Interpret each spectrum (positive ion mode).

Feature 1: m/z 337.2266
105.0700 -> I=34 <C8H9+>
132.0802 -> I=6 <C9H10N+>
134.0958 -> I=7 <C9H12N+>
146.0964 -> I=3
150.0903 -> I=3
188.1428 -> I=100 <C13H18N+>
189.1452 -> I=13
216.1382 -> I=4 <C14H18NO+>
337.2269 -> I=26 <C22H29N2O+ (precursor)>
The ion is C22H29N2O+. Class: Piperidines. Retention time: 5.1 min.

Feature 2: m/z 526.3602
121.1028 -> I=32 <C9H13+>
122.0275 -> I=26 <C3H8NO2S+>
133.1015 -> I=29 <C10H13+>
135.1174 -> I=40 <C10H15+>
147.1187 -> I=25 <C8H19S+>
149.1339 -> I=40 <C11H17+>
159.1175 -> I=25 <C12H15+>
161.1344 -> I=35 <C9H21S+>
163.1493 -> I=34 <C12H19+>
173.1322 -> I=38 <C13H17+>
175.1497 -> I=30
187.1492 -> I=36
201.1631 -> I=40 <C15H21+>
213.1680 -> I=40 <C13H25S+>
215.1796 -> I=29 <C16H23+>
241.1957 -> I=45
255.2134 -> I=56
283.2445 -> I=39
351.3080 -> I=100
383.2804 -> I=26
401.2909 -> I=51 <C26H41OS+>
455.2983 -> I=32 <C29H43O2S+ (H9NO3 lost)>
472.3280 -> I=76 <C29H46NO2S+ (3 H2O lost)>
473.3254 -> I=57 <C26H49O5S+ (C3H3N lost)>
490.3376 -> I=86 <C29H48NO3S+ (2 H2O lost)>
491.3379 -> I=36
508.3499 -> I=59 <C29H50NO4S+ (H2O lost)>
509.3539 -> I=39
Likely formula C29H51NO5S ([M+H]+, ion C29H52NO5S+). Class: Steroids and steroid derivatives. Retention time: 6.9 min.

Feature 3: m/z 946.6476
120.0817 -> I=3
166.0878 -> I=23 <C9H12NO2+>
319.2439 -> I=5 <C24H31+>
337.2556 -> I=28
338.2580 -> I=6
502.3375 -> I=100
503.3393 -> I=33
504.3416 -> I=5
520.3468 -> I=55
521.3495 -> I=16
538.3571 -> I=27
539.3594 -> I=8
556.3683 -> I=26 <C33H50NO6+>
557.3703 -> I=7
Likely formula C57H87NO10 ([M+H]+, ion C57H88NO10+). Retention time: 7.7 min.
Chance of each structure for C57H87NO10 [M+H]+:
- CC(CCC(=O)OC1CCC2(C)C(C1)CC(O)C1C2CC(O)C2(C)C(C(C)CCC(=O)NC(Cc3ccccc3)C(=O)O)CCC12)C1CCC2C3C(O)CC4CC(O)CCC4(C)C3CC(O)C12C (in silico), p=0.20
- other, p=0.80

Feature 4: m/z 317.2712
91.0558 -> I=28 <C7H7+>
95.0875 -> I=58
105.0715 -> I=58 <C8H9+>
107.0869 -> I=79 <C8H11+>
109.1017 -> I=74 <C8H13+>
111.0826 -> I=22
119.0863 -> I=50 <C9H11+>
121.1015 -> I=46 <C9H13+>
123.1181 -> I=40 <C9H15+>
133.1014 -> I=100 <C10H13+>
135.1167 -> I=34 <C10H15+>
137.0958 -> I=23 <C9H13O+>
137.1326 -> I=37 <C10H17+>
139.1134 -> I=33 <C9H15O+>
147.1161 -> I=52 <C11H15+>
149.1316 -> I=63 <C11H17+>
151.1127 -> I=34 <C10H15O+>
161.1345 -> I=73
163.1466 -> I=46 <C12H19+>
165.1324 -> I=26
166.0861 -> I=23
175.1500 -> I=80
176.1502 -> I=27
181.1595 -> I=27
204.0340 -> I=30
240.0577 -> I=28
245.2290 -> I=44 <C18H29+ (H8O4 lost)>
263.2413 -> I=27
Likely formula C18H36O4 ([M+H]+, ion C18H37O4+). Class: Fatty Acyls. Retention time: 7.8 min.

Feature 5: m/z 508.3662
100.0763 -> I=34 <C5H10NO+>
118.0872 -> I=17 <C5H12NO2+>
131.0852 -> I=7 <C10H11+>
145.1020 -> I=6 <C11H13+>
147.1160 -> I=6 <C11H15+>
159.1173 -> I=10 <C12H15+>
187.1474 -> I=5 <C14H19+>
199.1489 -> I=10 <C15H19+>
200.1291 -> I=27 <C10H18NO3+>
201.1612 -> I=5
209.1345 -> I=12 <C16H17+>
211.1506 -> I=7
213.1648 -> I=16 <C16H21+>
227.1438 -> I=21 <C16H19O+>
227.1813 -> I=11 <C17H23+>
237.1631 -> I=6 <C18H21+>
241.1965 -> I=13 <C18H25+>
319.2444 -> I=28 <C17H35O5+>
337.2535 -> I=56
338.2568 -> I=15
353.2509 -> I=6
354.2478 -> I=6
355.2639 -> I=7
454.3344 -> I=100 <C29H44NO3+ (3 H2O lost)>
455.3388 -> I=32
456.3358 -> I=8 <C25H46NO6+ (C4H4 lost)>
472.3442 -> I=21 <C29H46NO4+ (2 H2O lost)>
490.3545 -> I=8 <C29H48NO5+ (H2O lost)>
[M+H]+ of C29H49NO6: Val-CA, CC(C)C(NC(=O)CCC(C)C1CCC2C3C(O)CC4CC(O)CCC4(C)C3CC(O)C12C)C(=O)O, or an isomer much like it. Class: Steroids and steroid derivatives. Retention time: 6.7 min.

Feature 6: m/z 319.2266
107.0846 -> I=18 <C8H11+>
109.1004 -> I=39 <C8H13+>
121.1005 -> I=26 <C9H13+>
123.1175 -> I=17 <C9H15+>
133.0999 -> I=32 <C10H13+>
135.1154 -> I=35 <C10H15+>
139.1109 -> I=22 <C9H15O+>
143.0831 -> I=16
145.0998 -> I=31 <C11H13+>
147.1154 -> I=56 <C11H15+>
149.1322 -> I=18 <C11H17+>
159.1156 -> I=25 <C12H15+>
161.1312 -> I=18 <C12H17+>
165.1270 -> I=27 <C11H17O+>
171.1146 -> I=16
173.1332 -> I=35 <C13H17+>
177.1281 -> I=27 <C12H17O+>
191.1429 -> I=25 <C13H19O+>
199.1485 -> I=18 <C15H19+>
213.1652 -> I=18 <C16H21+>
215.1788 -> I=17 <C16H23+>
255.2094 -> I=100 <C19H27+ (CH2O2 + H2O lost)>
256.2117 -> I=16
273.2206 -> I=73 <C19H29O+ (CH2O2 lost)>
274.2234 -> I=23
283.2051 -> I=17 <C20H27O+ (2 H2O lost)>
301.2152 -> I=32 <C20H29O2+ (H2O lost)>
319.2256 -> I=17 <C20H31O3+ (precursor)>
Likely formula C20H30O3 ([M+H]+, ion C20H31O3+). Class: Prenol lipids. Retention time: 6.3 min.
Chance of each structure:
- Isosteviol, CC12CCC3C(CCC4C(C)(C(=O)O)CCCC34C)(CC1=O)C2 as [M+H]+, p=0.23
- Steviol, C=C1CC23CCC4C(C)(C(=O)O)CCCC4(C)C2CCC1(O)C3 as [M+H]+, p=0.12
- C=C1CCC2C(C)(C(=O)O)CCCC2(C)C1CCC(=CCO)CO as [M+H-H2O]+, p=0.08
- other, p=0.57

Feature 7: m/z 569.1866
107.0492 -> I=100 <C7H7O+>
187.1069 -> I=26
205.0503 -> I=31 <C11H9O4+>
213.1201 -> I=23
221.0441 -> I=26 <C11H9O5+>
229.1551 -> I=39
247.0591 -> I=43 <C13H11O5+>
259.0570 -> I=47
271.0646 -> I=30 <C8H15O10+>
277.0697 -> I=26 <C14H13O6+>
289.0705 -> I=41 <C15H13O6+>
331.0818 -> I=34 <C17H15O7+>
339.1633 -> I=25 <C14H27O9+>
341.0999 -> I=27 <C19H17O6+>
353.1007 -> I=33
365.0997 -> I=23
377.0985 -> I=27
383.1105 -> I=60
384.1188 -> I=35
395.1173 -> I=26 <C15H23O12+>
401.1236 -> I=45 <C21H21O8+>
407.1140 -> I=32
413.1228 -> I=36
419.1150 -> I=53
420.1173 -> I=24
431.1296 -> I=30 <C22H23O9+>
437.1249 -> I=36
449.1234 -> I=59 <C25H21O8+>
Likely formula C26H32O14 ([M+H]+, ion C26H33O14+). Retention time: 4.5 min.

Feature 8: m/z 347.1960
150.0906 -> I=10 <C9H12NO+>
174.0889 -> I=8
192.1014 -> I=9 <C11H14NO2+>
210.1123 -> I=19 <C11H16NO3+>
213.0999 -> I=9
215.1529 -> I=11 <C14H19N2+>
228.1269 -> I=26
229.1340 -> I=21 <C14H17N2O+>
230.1344 -> I=12
241.1322 -> I=15 <C15H17N2O+>
242.1401 -> I=9 <C12H20NO4+>
243.1492 -> I=70 <C15H19N2O+>
244.1517 -> I=8
255.1497 -> I=13 <C16H19N2O+ (C3H8O3 lost)>
259.1420 -> I=9 <C15H19N2O2+ (C4H8O2 lost)>
260.1448 -> I=7
269.1644 -> I=21 <C17H21N2O+ (C2H6O3 lost)>
270.1534 -> I=7
273.1195 -> I=16
273.1612 -> I=10 <C16H21N2O2+ (C3H6O2 lost)>
274.1663 -> I=16
287.1748 -> I=100 <C17H23N2O2+ (C2H4O2 lost)>
288.1465 -> I=9
288.1772 -> I=19
301.1538 -> I=16 <C17H21N2O3+ (C2H6O lost)>
311.1749 -> I=6 <C19H23N2O2+ (2 H2O lost)>
329.1871 -> I=9 <C19H25N2O3+ (H2O lost)>
347.1949 -> I=66 <C19H27N2O4+ (precursor)>
Likely formula C19H26N2O4 ([M+H]+, ion C19H27N2O4+). Retention time: 6.1 min.

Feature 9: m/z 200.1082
60.0519 -> I=4
79.9624 -> I=4
87.9242 -> I=5
106.0649 -> I=39 <C7H8N+ (C6H6O lost)>
107.0482 -> I=4
107.0735 -> I=17
108.0443 -> I=21 <C6H6NO+ (C7H8 lost)>
108.0717 -> I=7
109.0529 -> I=100
110.0564 -> I=11
130.0668 -> I=4
135.0327 -> I=5
141.0766 -> I=4
141.9421 -> I=4
143.0811 -> I=4
153.0718 -> I=6
155.0902 -> I=5
156.0822 -> I=4 <C11H10N+ (C2H4O lost)>
165.0715 -> I=5 <C13H9+ (H2O + NH3 lost)>
166.0785 -> I=7
167.0725 -> I=7
168.0558 -> I=8
168.0792 -> I=7 <C12H10N+ (CH4O lost)>
172.1163 -> I=5
181.0649 -> I=4
185.0844 -> I=8
186.0906 -> I=5 <C12H12NO+ (CH2 lost)>
200.1085 -> I=47 <C13H14NO+ (precursor)>
Likely formula C13H13NO ([M+H]+, ion C13H14NO+). Class: Benzene and substituted derivatives. Retention time: 6.9 min.

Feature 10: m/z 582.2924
130.0675 -> I=11
136.0751 -> I=55 <C8H10NO+>
137.0780 -> I=17
139.0367 -> I=10 <C2H7N2O5+>
180.1018 -> I=11 <C10H14NO2+>
187.1438 -> I=10 <C9H19N2O2+>
188.0702 -> I=66 <C11H10NO2+>
189.0741 -> I=15
205.0974 -> I=73 <C11H13N2O2+>
206.1050 -> I=11
215.1364 -> I=20
243.1307 -> I=11 <C6H19N4O6+>
249.1599 -> I=100 <C14H21N2O2+>
250.1618 -> I=12
270.1242 -> I=13 <C15H16N3O2+>
277.1524 -> I=25
278.1553 -> I=15 <C19H20NO+>
288.1346 -> I=21 <C15H18N3O3+>
301.1552 -> I=11
306.1451 -> I=88 <C15H20N3O4+>
307.1460 -> I=22
316.1269 -> I=21
337.1752 -> I=12
378.2042 -> I=17
379.2027 -> I=10
401.2169 -> I=11 <C21H29N4O4+>
579.1873 -> I=10
580.3459 -> I=11
Likely formula C30H39N5O7 ([M+H]+, ion C30H40N5O7+). Class: Polypeptides. Retention time: 4.6 min.
Chance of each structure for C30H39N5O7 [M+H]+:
- CCC(C)C(NC(=O)C(N)Cc1ccc(O)cc1)C(=O)NC(C(=O)NC(Cc1c[nH]c2ccccc12)C(=O)O)C(C)O (in silico), p=0.09
- CC(C)CC(NC(=O)C(N)Cc1ccc(O)cc1)C(=O)NC(C(=O)NC(Cc1c[nH]c2ccccc12)C(=O)O)C(C)O (in silico), p=0.06
- other, p=0.85

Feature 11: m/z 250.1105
101.9248 -> I=4
105.0702 -> I=6 <C8H9+>
107.0363 -> I=5 <C4H3N4+>
108.0402 -> I=5
119.0314 -> I=6
120.0809 -> I=5 <C8H10N+>
121.0981 -> I=4
133.0972 -> I=4
134.0448 -> I=63 <C5H4N5+>
135.0500 -> I=4
136.0836 -> I=4
140.0232 -> I=5
141.0675 -> I=4
143.0885 -> I=3
149.9963 -> I=5
165.0210 -> I=14 <C6H5N4S+ (C5H11N lost)>
165.0531 -> I=3
167.0209 -> I=7
182.0479 -> I=100 <C6H8N5S+ (C5H8 lost)>
183.0518 -> I=13
184.0440 -> I=11
187.0566 -> I=4
193.0855 -> I=3
194.0469 -> I=12
201.1680 -> I=4
225.8598 -> I=3
238.0066 -> I=4
250.1099 -> I=6 <C11H16N5S+ (precursor)>
Likely formula C11H15N5S ([M+H]+, ion C11H16N5S+). Class: Imidazopyrimidines. Retention time: 5.8 min.
Chance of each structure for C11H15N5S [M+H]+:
- N-(3-methylbut-2-enyl)-2-methylsulfanyl-7H-purin-6-amine, CSc1nc(NCC=C(C)C)c2[nH]cnc2n1, p=0.34
- other, p=0.66

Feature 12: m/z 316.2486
58.8882 -> I=5
94.1279 -> I=4
103.0748 -> I=4 <C5H11O2+>
117.0694 -> I=4 <C9H9+>
129.0792 -> I=15
137.1346 -> I=7
138.9426 -> I=4
143.1659 -> I=4
144.1021 -> I=64 <C7H14NO2+>
147.1171 -> I=4 <C11H15+>
149.0934 -> I=4
155.1431 -> I=29 <C10H19O+>
156.1454 -> I=5
168.1692 -> I=6
173.1532 -> I=17 <C10H21O2+>
181.1013 -> I=5
209.1307 -> I=7
210.1334 -> I=4
215.1041 -> I=4
216.1459 -> I=4
219.1607 -> I=4 <C11H23O4+ (C6H11N lost)>
224.1234 -> I=4
257.1750 -> I=52 <C14H25O4+ (C3H9N lost)>
258.1767 -> I=18
263.1763 -> I=5
296.2585 -> I=9
314.2745 -> I=6
316.2477 -> I=100 <C17H34NO4+ (precursor)>
The ion is C17H34NO4+. Class: Fatty Acyls. Retention time: 6.6 min.

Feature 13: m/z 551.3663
128.0704 -> I=19 <C6H10NO2+>
161.0906 -> I=24 <C6H13N2O3+>
209.1303 -> I=9
211.1469 -> I=13 <C16H19+>
213.1623 -> I=10 <C16H21+>
225.1628 -> I=7 <C17H21+>
227.1423 -> I=9 <C16H19O+>
293.2238 -> I=46
294.2275 -> I=11
295.2044 -> I=9
295.2398 -> I=23
311.2354 -> I=20
312.2373 -> I=10
319.2401 -> I=52 <C19H31N2O2+>
320.2427 -> I=12
337.2499 -> I=95 <C19H33N2O3+>
338.2552 -> I=26
355.2626 -> I=16
380.2911 -> I=38
381.2935 -> I=8
408.2866 -> I=100
409.2897 -> I=29
426.2974 -> I=62
427.3001 -> I=24
444.3065 -> I=19
497.3325 -> I=22 <C30H45N2O4+ (3 H2O lost)>
498.3435 -> I=7 <C27H48NO7+ (C3H3N lost)>
515.3415 -> I=9
Likely formula C30H50N2O7 ([M+H]+, ion C30H51N2O7+). Class: Steroids and steroid derivatives. Retention time: 6.5 min.
Chance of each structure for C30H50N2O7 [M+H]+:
- CC(NC(=O)C(C)NC(=O)CCC(C)C1CCC2C3C(O)CC4CC(O)CCC4(C)C3CC(O)C12C)C(=O)O (in silico), p=0.21
- CC(CCC(=O)NCCC(=O)NCCC(=O)O)C1CCC2C3C(O)CC4CC(O)CCC4(C)C3CC(O)C12C, p=0.05
- other, p=0.74

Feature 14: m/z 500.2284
155.0602 -> I=35 <C10H7N2+>
156.0632 -> I=3
159.0888 -> I=3
160.0748 -> I=4 <C10H10NO+>
195.0902 -> I=4 <C13H11N2+>
197.1066 -> I=53 <C13H13N2+>
198.1094 -> I=9
200.0939 -> I=3
201.1012 -> I=2
217.0968 -> I=3 <C12H13N2O2+>
229.0980 -> I=4 <C13H13N2O2+>
240.1482 -> I=9
261.0865 -> I=13 <C13H13N2O4+>
301.1045 -> I=6
302.1110 -> I=3 <C15H16N3O4+>
304.1270 -> I=14 <C15H18N3O4+>
305.1284 -> I=2
354.1596 -> I=3
397.2009 -> I=42 <C25H25N4O+>
398.2027 -> I=10
399.2118 -> I=4
425.1958 -> I=13 <C26H25N4O2+ (C2H5NO2 lost)>
426.1950 -> I=4 <C25H24N5O2+ (C3H6O2 lost)>
443.2066 -> I=36 <C26H27N4O3+ (C2H3NO lost)>
444.2101 -> I=11
445.2115 -> I=3
456.2397 -> I=3 <C27H30N5O2+ (CO2 lost)>
500.2285 -> I=100 <C28H30N5O4+ (precursor)>
Likely formula C28H29N5O4 ([M+H]+, ion C28H30N5O4+). Retention time: 5.2 min.
Chance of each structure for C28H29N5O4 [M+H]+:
- N#Cc1ccc2[nH]cc(CCCCN3CCN(c4ccc5oc(C(=O)NCC(=O)O)cc5c4)CC3)c2c1 (in silico), p=0.20
- other, p=0.80

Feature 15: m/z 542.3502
122.0261 -> I=42 <C3H8NO2S+>
145.1013 -> I=19 <C11H13+>
159.1171 -> I=17 <C12H15+>
199.1457 -> I=20 <C15H19+>
201.1631 -> I=23 <C15H21+>
213.1649 -> I=28
215.1791 -> I=27 <C16H23+>
239.1791 -> I=38 <C18H23+>
253.1957 -> I=58
254.1999 -> I=25
255.2087 -> I=16 <C19H27+>
271.2070 -> I=20
281.2251 -> I=37 <C21H29+>
349.2882 -> I=100
350.2924 -> I=23
367.2989 -> I=39
399.2693 -> I=58
439.2913 -> I=24
451.2892 -> I=17 <C26H43O4S+ (C3H9NO2 lost)>
453.2793 -> I=23 <C29H41O2S+ (H11NO4 lost)>
457.3044 -> I=28
470.3076 -> I=42 <C29H44NO2S+ (H8O4 lost)>
471.3056 -> I=19
488.3190 -> I=76 <C29H46NO3S+ (3 H2O lost)>
489.3184 -> I=27
506.3290 -> I=33 <C29H48NO4S+ (2 H2O lost)>
524.3364 -> I=41 <C29H50NO5S+ (H2O lost)>
542.3535 -> I=49 <C29H52NO6S+ (precursor)>
Likely formula C29H51NO6S ([M+H]+, ion C29H52NO6S+). Class: Steroids and steroid derivatives. Retention time: 6.2 min.

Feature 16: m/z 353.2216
103.0529 -> I=12 <C8H7+>
105.0675 -> I=12 <C3H9N2O2+>
129.0688 -> I=23 <C10H9+>
130.0689 -> I=15
132.0800 -> I=65 <C9H10N+>
134.0959 -> I=18 <C9H12N+>
144.0789 -> I=34 <C10H10N+>
146.0981 -> I=32 <C10H12N+>
158.0905 -> I=12
170.0944 -> I=15 <C12H12N+>
173.1254 -> I=13
174.1269 -> I=35 <C12H16N+>
176.1330 -> I=12
182.0836 -> I=13
186.1257 -> I=100 <C13H16N+>
187.1291 -> I=15
204.1366 -> I=81 <C13H18NO+>
205.1403 -> I=17
213.1022 -> I=12 <C13H13N2O+>
216.1399 -> I=16 <C14H18NO+>
249.1576 -> I=12 <C14H21N2O2+>
255.1398 -> I=12 <C17H19O2+ (C5H10N2 lost)>
279.1799 -> I=21
281.2301 -> I=13
291.2033 -> I=15
335.2113 -> I=55 <C22H27N2O+ (H2O lost)>
336.0487 -> I=12
353.2207 -> I=52 <C22H29N2O2+ (precursor)>
The ion is C22H29N2O2+. Retention time: 4.7 min.

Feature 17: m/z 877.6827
129.0914 -> I=6 <C7H13O2+>
159.1215 -> I=3
227.1811 -> I=4 <C17H23+>
243.2112 -> I=5 <C18H27+>
253.1944 -> I=3
281.2301 -> I=3
323.2768 -> I=9 <C24H35+>
349.2914 -> I=12
350.2924 -> I=5
355.2663 -> I=4 <C24H35O2+>
367.3024 -> I=14 <C26H39O+>
368.3073 -> I=5
371.2629 -> I=3
385.3134 -> I=100 <C26H41O2+>
386.3160 -> I=23
387.3185 -> I=9
403.3242 -> I=45 <C26H43O3+>
404.3256 -> I=11
421.3302 -> I=5 <C26H45O4+>
429.2661 -> I=3
439.3103 -> I=4
440.2042 -> I=4
441.3353 -> I=5 <C29H45O3+>
442.2130 -> I=10
473.3255 -> I=5
The ion is C52H93O10+. Class: Steroids and steroid derivatives. Retention time: 6.9 min.
Chance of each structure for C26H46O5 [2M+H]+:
- CC(O)C(O)CCC(C)C1CCC2C3C(O)CC4CC(O)CCC4(C)C3CC(O)C12C, p=0.21
- CC(CCC(O)CCO)C1CCC2C3C(O)CC4CC(O)CCC4(C)C3CC(O)C12C, p=0.11
- other, p=0.68

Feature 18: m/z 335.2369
143.0856 -> I=9 <C11H11+>
155.0838 -> I=17 <C12H11+>
157.1004 -> I=17 <C12H13+>
167.0844 -> I=9 <C13H11+>
168.0907 -> I=9
169.0995 -> I=9 <C13H13+>
171.1163 -> I=12 <C13H15+>
179.0842 -> I=8 <C14H11+>
181.0975 -> I=7
183.1166 -> I=44 <C14H15+>
185.1297 -> I=8
194.1082 -> I=19
197.1319 -> I=11 <C15H17+>
199.1499 -> I=18 <C15H19+>
207.1148 -> I=16 <C16H15+>
209.1320 -> I=100 <C16H17+>
210.1358 -> I=23
219.1166 -> I=7 <C17H15+>
225.1605 -> I=15
227.1433 -> I=63 <C16H19O+>
228.1458 -> I=13
235.1492 -> I=13 <C18H19+>
237.1641 -> I=10 <C18H21+ (C6H10O lost)>
263.1794 -> I=24 <C20H23+ (C4H8O lost)>
291.2096 -> I=15 <C22H27+ (C2H4O lost)>
302.2024 -> I=8
317.2267 -> I=20 <C24H29+ (H2O lost)>
318.2271 -> I=11
The ion is C24H31O+. Possibly formed in the source. Retention time: 6.6 min.

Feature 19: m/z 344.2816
85.0313 -> I=3
95.0862 -> I=5 <C7H11+>
103.0797 -> I=3
109.1009 -> I=6 <C8H13+>
114.1277 -> I=9 <C7H16N+>
115.0896 -> I=3
121.1064 -> I=2
123.1144 -> I=5
129.0776 -> I=4
129.1252 -> I=2
130.0847 -> I=3 <C6H12NO2+>
142.0317 -> I=3
144.1019 -> I=40 <C7H14NO2+>
145.1027 -> I=4
149.1327 -> I=4 <C11H17+>
155.0476 -> I=2
165.0930 -> I=2
173.1397 -> I=2
183.1745 -> I=18 <C12H23O+>
184.1743 -> I=4
201.1826 -> I=3 <C12H25O2+>
202.1928 -> I=3
205.9426 -> I=3
285.2080 -> I=39 <C16H29O4+ (C3H9N lost)>
285.2766 -> I=2 <C18H37O2+ (CHNO2 lost)>
286.2130 -> I=10
287.2159 -> I=3
344.2807 -> I=100 <C19H38NO4+ (precursor)>
The ion is C19H38NO4+. Retention time: 7.6 min.

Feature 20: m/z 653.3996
96.0432 -> I=5 <C5H6NO+>
98.0657 -> I=3
126.0546 -> I=29 <C6H8NO2+>
127.0388 -> I=4
127.0555 -> I=5
138.0546 -> I=78 <C7H8NO2+>
139.0565 -> I=7
144.0652 -> I=22 <C6H10NO3+>
151.1161 -> I=3
159.1147 -> I=5
168.0649 -> I=34 <C8H10NO3+>
169.0651 -> I=5 <C12H9O+>
177.1262 -> I=5 <C12H17O+>
185.1314 -> I=5 <C14H17+>
186.0745 -> I=55 <C8H12NO4+>
187.0774 -> I=6
189.0890 -> I=4
204.0863 -> I=100 <C8H14NO5+>
205.0912 -> I=7
206.0930 -> I=6
209.1280 -> I=6 <C11H17N2O2+>
222.0961 -> I=9 <C8H16NO6+>
274.1415 -> I=3
277.2109 -> I=3
295.2181 -> I=4
339.2681 -> I=7
345.1397 -> I=5 <C25H17N2+>
414.3033 -> I=7 <C26H40NO3+>
Likely formula C34H56N2O10 ([M+H]+, ion C34H57N2O10+). Class: Steroids and steroid derivatives. Retention time: 5.6 min.
Chance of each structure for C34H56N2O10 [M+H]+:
- CC(=O)NC1C(OC2CC3CC(O)CCC3(C)C3CCC4(C)C(C(C)CCC(=O)NCC(=O)O)CCC4C23)OC(CO)C(O)C1O, p=0.30
- CC(=O)NC1C(OC2CCC3(C)C(C2)CC(O)C2C3CCC3(C)C(C(C)CCC(=O)NCC(=O)O)CCC23)OC(CO)C(O)C1O, p=0.20
- other, p=0.50

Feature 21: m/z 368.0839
92.0484 -> I=13 <C6H6N+>
122.0589 -> I=32 <C7H8NO+>
136.0373 -> I=4
137.0452 -> I=7
138.0533 -> I=18 <C7H8NO2+ (piece *c1nccc(OC)c1OC)>
140.0679 -> I=6
151.0064 -> I=3
152.0688 -> I=80 <C8H10NO2+ (piece *Cc1nccc(OC)c1OC)>
153.0728 -> I=7
154.0294 -> I=9
184.0404 -> I=100
185.0482 -> I=22
186.0379 -> I=4
320.0789 -> I=8
334.0956 -> I=4
335.1029 -> I=6
368.0822 -> I=24
Best structure, with high confidence: Pantoprazole sulfide, COc1ccnc(CSc2nc3ccc(OC(F)F)cc3[nH]2)c1OC (C16H15F2N3O3S, [M+H]+). Retention time: 5.0 min.
Chance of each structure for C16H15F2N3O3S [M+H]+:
- Pantoprazole sulfide, COc1ccnc(CSc2nc3ccc(OC(F)F)cc3[nH]2)c1OC, p=0.93
- other, p=0.07

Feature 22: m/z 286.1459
115.0547 -> I=21 <C9H7+>
116.0586 -> I=3
135.0448 -> I=30 <C8H7O2+>
136.0483 -> I=3
143.0502 -> I=27 <C10H7O+>
144.0529 -> I=3
151.0996 -> I=4
159.0452 -> I=8 <C10H7O2+>
171.0448 -> I=25 <C11H7O2+>
172.0492 -> I=4
173.0597 -> I=11 <C11H9O2+>
201.0559 -> I=100 <C12H9O3+ (C5H11N lost)>
202.0589 -> I=17
286.1451 -> I=14 <C17H20NO3+ (precursor)>
The ion is C17H20NO3+. Class: Benzodioxoles. Retention time: 7.6 min.

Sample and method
Listed for the study as a whole: Homo sapiens, Rattus norvegicus
Acquired on: maXis
Preparation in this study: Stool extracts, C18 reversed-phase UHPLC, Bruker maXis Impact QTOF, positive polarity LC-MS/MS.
Material: stool
Method: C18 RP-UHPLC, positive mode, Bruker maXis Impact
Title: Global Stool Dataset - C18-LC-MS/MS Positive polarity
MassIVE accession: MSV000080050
